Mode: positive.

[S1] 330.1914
85.0286 5 C4H5O2+
95.0856 3
97.0649 33 C6H9O+
125.0598 4
135.1169 4 C10H15+
137.0962 10 C9H13O+
151.1119 4 C10H15O+
153.1275 14 C10H17O+
155.1068 28 C9H15O2+
165.0912 6 C10H13O2+
169.1225 5 C10H17O2+
174.1855 3
177.1275 4
193.1225 4 C12H17O2+
195.1381 100 C12H19O2+
197.1169 3
239.1280 20 C13H19O4+
330.1896 6 precursor
-> Ion formula C16H28NO6+; adduct and structure open. RT = 461 s

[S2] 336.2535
160.1333 30 C8H18NO2+
177.1275 60 C12H17O+
185.1326 17
187.1481 16 C14H19+
197.1324 14
199.1119 15
203.1432 76 C14H19O+
211.1483 14
219.1382 23 C14H19O2+
225.1639 40 C17H21+
226.1718 14 C17H22+•
229.1591 22
247.1696 35 C16H23O2+
273.1489 13
283.2058 100 C20H27O+
301.1803 16
301.2167 16 C20H29O2+
336.2531 28 precursor
-> Ion formula C20H34NO3+; adduct and structure open. RT = 461 s

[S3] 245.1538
85.0649 7 C5H9O+
95.0492 5 C6H7O+
107.0855 5 C8H11+
109.0648 5 C7H9O+
119.0856 4 C9H11+
131.1626 6
145.1013 9 C11H13+
157.1013 7 C12H13+
159.1170 6 C12H15+
161.0962 6 C11H13O+
175.1118 5 C12H15O+
185.0965 4 C13H13O+
185.1325 13 C14H17+
187.1118 27 C13H15O+
203.1432 11 C14H19O+
227.1436 10 C16H19O+
227.1831 11
245.1538 100 precursor
-> Ion formula C16H21O2+; adduct and structure open. RT = 463 s

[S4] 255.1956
93.0700 16 C7H9+
95.0492 26 C6H7O+
95.0856 17 C7H11+
107.0856 22 C8H11+
109.0649 14 C7H9O+
121.1012 39 C9H13+
123.1169 14 C9H15+
127.0754 13 C7H11O2+
135.1169 100 C10H15+
145.1013 14
147.1169 15
159.1170 23 C12H15+
161.1327 18 C12H17+
181.1224 21 C11H17O2+
201.1639 20 C15H21+
219.1746 17 C15H23O+
237.1852 51 C15H25O2+
255.1950 43 precursor
-> Likely formula C15H26O3 ([M+H]+, ion C15H27O3+). RT = 464 s

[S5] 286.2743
83.0493 1 C5H7O+
101.0598 12 C5H9O2+
107.0855 2 C8H11+
111.1169 1 C8H15+
121.1013 1 C9H13+
133.1013 1 C10H13+
146.1177 1 C7H16NO2+
158.1904 11 C10H24N+
186.2217 12 C12H28N+
191.1433 2
205.1588 1
209.1533 1
211.1328 1
233.1537 3
251.1646 5
269.1393 1
269.1749 5
286.2744 100 precursor
-> Ion formula C17H36NO2+; adduct and structure open. RT = 468 s.
Candidates for C17H36NO2 [M]+, with the chance of each: CCCCCCCCCC[N+](C)(C)CCCCC(=O)O (in silico), p=14% | other, p=86%

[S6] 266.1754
119.0856 8 C9H11+
161.0963 100 C11H13O+
189.1275 1
190.1307 1
203.1433 5 C14H19O+
207.1018 34 C12H15O3+
224.1074 1
225.1124 8
231.1384 4
248.1711 1
249.1489 5 C15H21O3+
-> Ion formula C15H24NO3+; adduct and structure open. RT = 469 s

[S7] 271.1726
91.0213 14 C3H7OS+
95.0856 18 C7H11+
105.0700 15 C8H9+
107.0856 31 C8H11+
109.1013 16 C8H13+
117.0370 15 C5H9OS+
119.0856 21 C9H11+
121.1012 29 C9H13+
133.1013 29 C10H13+
135.1169 18 C10H15+
147.1169 46 C11H15+
149.1327 30 C11H17+
161.1327 22 C12H17+
189.1638 13 C14H21+
203.1797 43 C15H23+
204.1876 27 C15H24+•
253.1622 100 C15H25OS+
271.1723 26 precursor
-> Ion formula C15H27O2S+; adduct and structure open. RT = 479 s

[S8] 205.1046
95.0493 11
105.0700 7 C8H9+
109.0650 6
119.0858 7 C9H11+
121.1011 6 C9H13+
145.1013 18 C11H13+
147.0807 6
147.1170 7 C11H15+
157.1014 9 C12H13+
159.1175 15 C12H15+
162.0499 9
163.0578 86 C10H11S+
163.1120 32
172.1248 48 C13H16+•
176.0656 19 C11H12S+•
177.0734 100 C11H13S+
187.1121 16
205.1048 73 precursor
-> Ion formula C13H17S+; adduct and structure open. RT = 481 s

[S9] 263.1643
85.0649 83 C5H9O+
95.0492 31 C6H7O+
121.1012 50 C9H13+
135.0805 34 C9H11O+
145.1013 46 C11H13+
159.1169 28 C12H15+
161.0963 24 C11H13O+
161.1326 45 C12H17+
163.1118 62 C11H15O+
175.1118 23 C12H15O+
187.1119 45 C13H15O+
203.1068 25
203.1432 68 C14H19O+
205.1226 28 C13H17O2+
221.1535 28 C14H21O2+
227.1434 22 C16H19O+
245.1537 75 C16H21O2+
263.1640 100 precursor
-> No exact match. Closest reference: Dihydroartemisinin, CC1CCC2C(C)C(O)OC3OC4(C)CCC1C32OO4 ([M+H-2H2O]+ 249.1485), shifted by +14.0157 (+CH2). That gives C16H23O3+. The scaffold is a hypothesis. RT = 483 s

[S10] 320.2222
85.0650 100 C5H9O+
91.0543 1
136.1121 2
156.1750 1
175.1119 2
183.1015 1
183.1168 1
191.0834 3
201.1274 3
209.1327 2
210.1406 1
219.1382 1
225.1640 8 C17H21+
243.1746 30 C17H23O+
249.1667 1
267.1751 2
285.1846 5 C19H25O2+
303.1956 21 C19H27O3+
-> Ion formula C19H30NO3+; adduct and structure open. RT = 486 s

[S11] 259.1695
81.0701 15 C6H9+
83.0493 25 C5H7O+
93.0700 20 C7H9+
107.0856 19 C8H11+
109.0649 43 C7H9O+
119.0856 10 C9H11+
121.0649 17 C8H9O+
133.1012 11 C10H13+
135.0805 26 C9H11O+
157.1013 15 C12H13+
159.1170 11 C12H15+
161.0962 20 C11H13O+
177.1275 36 C12H17O+
199.1481 10 C15H19+
201.1275 10 C14H17O+
241.1590 10 C17H21O+
241.1990 22
259.1695 100 precursor
-> Ion formula C17H23O2+; adduct and structure open. RT = 492 s

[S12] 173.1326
91.0541 1 C7H7+
95.0855 1 C7H11+
100.1122 2
105.0698 1 C8H9+
109.1011 1 C8H13+
110.1047 1
117.0698 1 C9H9+
117.0910 1
119.0856 4 C9H11+
128.1433 1
129.0698 1 C10H9+
131.0856 12 C10H11+
143.0856 3 C11H11+
144.0935 3 C11H12+•
145.1013 17 C11H13+
158.1092 11 C12H14+•
171.1170 2
173.1327 100 precursor
-> Ion formula C13H17+; adduct and structure open. RT = 493 s

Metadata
Source given for the study: environmental samples
Instrument: Q Exactive
Study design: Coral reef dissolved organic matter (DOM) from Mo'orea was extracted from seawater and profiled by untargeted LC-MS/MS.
Setting: coral reef, Mo'orea
Material: seawater DOM (PPL extract)
Method: Q Exactive LC-MS/MS, PPL extract
Data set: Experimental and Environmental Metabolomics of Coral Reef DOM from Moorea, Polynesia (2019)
